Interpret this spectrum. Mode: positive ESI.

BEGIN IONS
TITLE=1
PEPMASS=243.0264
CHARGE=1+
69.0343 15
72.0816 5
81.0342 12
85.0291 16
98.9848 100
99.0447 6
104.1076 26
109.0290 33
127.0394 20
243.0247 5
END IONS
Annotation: Ion formula C6H12O8P+; adduct and structure open. Likely class: Organooxygen compounds. It comes off at 0.4 min.
Structure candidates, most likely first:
0.13 Glucose 6-phosphate, O=P(O)(O)OCC1OC(O)C(O)C(O)C1O as [M+H-H2O]+
0.08 O=P1(O)OCC2OC(O)C(O)C(O)C2O1 as [M+H]+
0.79 not listed
Fragment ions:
69.0343 = C4H5O+
81.0342 = C5H5O+
85.0291 = C4H5O2+
98.9848 = H4O4P+
99.0447 = C5H7O2+
109.0290 = C6H5O2+
127.0394 = C6H7O3+

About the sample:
Organism: Mus musculus
Acquired on: Q Exactive Plus
Treatment: uninfected control
Latitude and longitude as deposited: 35.19 N, 97.44 W
Material: lung tissue
Extract: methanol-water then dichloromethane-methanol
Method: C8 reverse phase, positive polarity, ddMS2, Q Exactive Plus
Health: healthy
Dataset: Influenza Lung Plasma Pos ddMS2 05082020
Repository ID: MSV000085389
